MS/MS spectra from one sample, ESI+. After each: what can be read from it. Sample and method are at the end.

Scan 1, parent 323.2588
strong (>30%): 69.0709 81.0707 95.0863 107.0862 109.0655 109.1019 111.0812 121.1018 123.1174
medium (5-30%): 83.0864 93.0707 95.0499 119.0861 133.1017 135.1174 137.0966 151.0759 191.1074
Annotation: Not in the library, but it fragments like FA 18:2 offset by +42.0106 = +C2H2O. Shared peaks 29, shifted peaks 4. That gives C20H34O3 ([M+H]+). The scaffold is a hypothesis. Retention 15.2 min.

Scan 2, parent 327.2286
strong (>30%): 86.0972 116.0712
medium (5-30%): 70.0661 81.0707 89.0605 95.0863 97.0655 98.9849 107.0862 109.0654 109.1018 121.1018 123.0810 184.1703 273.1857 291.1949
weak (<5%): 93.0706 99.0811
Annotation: Fragment formulas: 116.0712 C5H10NO2+, 86.0972 C5H12N+, 70.0661 C4H8N+. Likely formula C17H30N2O4 ([M+H]+, ion C17H31N2O4+). Likely class: Carboxylic acids and derivatives. Confidence 1.00. Retention 15.2 min.

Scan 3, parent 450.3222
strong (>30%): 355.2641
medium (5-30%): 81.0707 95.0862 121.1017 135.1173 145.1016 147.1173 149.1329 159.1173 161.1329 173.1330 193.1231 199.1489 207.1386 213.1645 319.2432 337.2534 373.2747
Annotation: Ion formula C26H44NO5+; adduct and structure open. Likely class: Steroids and steroid derivatives. Confidence 0.97. Retention 15.2 min.

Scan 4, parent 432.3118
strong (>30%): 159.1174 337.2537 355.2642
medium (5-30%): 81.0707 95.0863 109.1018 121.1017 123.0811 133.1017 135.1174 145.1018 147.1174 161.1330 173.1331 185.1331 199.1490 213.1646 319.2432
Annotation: Assigned ions: 355.2642 C24H35O2+, 337.2537 C24H33O+, 319.2432 C24H31+, 161.1330 C12H17+, 159.1174 C12H15+, 147.1174 C11H15+. Ion formula C26H42NO4+; adduct and structure open. Likely class: Steroids and steroid derivatives. Confidence 0.97. Retention 15.3 min.

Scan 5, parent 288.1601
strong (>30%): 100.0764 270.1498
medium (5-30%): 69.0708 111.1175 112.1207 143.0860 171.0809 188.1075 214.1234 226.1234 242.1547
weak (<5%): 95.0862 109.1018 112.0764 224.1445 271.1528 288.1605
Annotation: Main product ions: 270.1498 C17H20NO2+, 226.1234 C15H16NO+, 100.0764 C5H10NO+. Ion formula C17H22NO3+; adduct and structure open. Confidence 1.00. Retention 15.3 min.

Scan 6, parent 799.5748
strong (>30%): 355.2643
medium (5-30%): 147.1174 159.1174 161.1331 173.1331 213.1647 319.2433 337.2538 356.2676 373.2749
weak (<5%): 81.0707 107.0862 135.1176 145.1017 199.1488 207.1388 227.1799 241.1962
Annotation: Ion formula C48H79O9+; adduct and structure open. Another ion of the same compound would help confirm this. Confidence 0.91. Retention 15.3 min.

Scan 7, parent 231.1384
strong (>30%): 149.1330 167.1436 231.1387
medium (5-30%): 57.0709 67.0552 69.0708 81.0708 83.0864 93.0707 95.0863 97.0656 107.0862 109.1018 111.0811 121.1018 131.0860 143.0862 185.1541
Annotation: Ion formula C15H19O2+; adduct and structure open. Confidence 0.99. Retention 15.3 min.

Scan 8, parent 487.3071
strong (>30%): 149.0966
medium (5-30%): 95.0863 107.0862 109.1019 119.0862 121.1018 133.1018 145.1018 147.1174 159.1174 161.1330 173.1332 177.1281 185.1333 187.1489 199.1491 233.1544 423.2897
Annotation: Ion formula C29H43O6+; adduct and structure open. Confidence 1.00. Retention 15.3 min.

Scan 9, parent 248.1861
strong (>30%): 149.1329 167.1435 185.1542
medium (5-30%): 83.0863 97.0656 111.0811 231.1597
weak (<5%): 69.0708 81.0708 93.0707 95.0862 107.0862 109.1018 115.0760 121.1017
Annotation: Likely formula C12H22O4 ([M+NH4]+, ion C12H26NO4+). Confidence 0.99. Retention 15.3 min.

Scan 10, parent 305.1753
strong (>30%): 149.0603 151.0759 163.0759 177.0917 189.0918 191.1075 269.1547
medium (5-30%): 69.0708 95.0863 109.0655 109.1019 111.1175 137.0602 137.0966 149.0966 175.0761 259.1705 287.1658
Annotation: Assigned ions: 269.1547 C18H21O2+, 189.0918 C12H13O2+, 177.0917 C11H13O2+, 163.0759 C10H11O2+, 151.0759 C9H11O2+, 149.0603 C9H9O2+. Ion formula C18H25O4+; adduct and structure open. Confidence 1.00. Retention 15.3 min.

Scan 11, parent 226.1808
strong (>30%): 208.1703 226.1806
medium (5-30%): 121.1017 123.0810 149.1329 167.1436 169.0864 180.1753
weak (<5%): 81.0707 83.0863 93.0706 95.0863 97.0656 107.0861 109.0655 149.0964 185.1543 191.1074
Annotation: Assigned ions: 208.1703 C13H22NO+, 167.1436 C11H19O+, 149.1329 C11H17+. Ion formula C13H24NO2+; adduct and structure open. Confidence 0.95. Retention 15.4 min.

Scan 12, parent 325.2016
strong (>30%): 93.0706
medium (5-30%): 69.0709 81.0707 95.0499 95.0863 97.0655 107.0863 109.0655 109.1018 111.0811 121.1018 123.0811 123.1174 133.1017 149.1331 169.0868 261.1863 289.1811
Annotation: Ion formula C18H29O5+; adduct and structure open. Confidence 0.98. Retention 15.4 min.

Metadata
Sample origin: Mus musculus
Mass spectrometer: Q-Exactive
Study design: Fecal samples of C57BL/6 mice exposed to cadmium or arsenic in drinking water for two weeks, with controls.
Run details: method: nanoLC Q-Exactive positive DDA; material: feces; strain: C57BL/6; medium: drinking water; time: 2 weeks exposure
Title: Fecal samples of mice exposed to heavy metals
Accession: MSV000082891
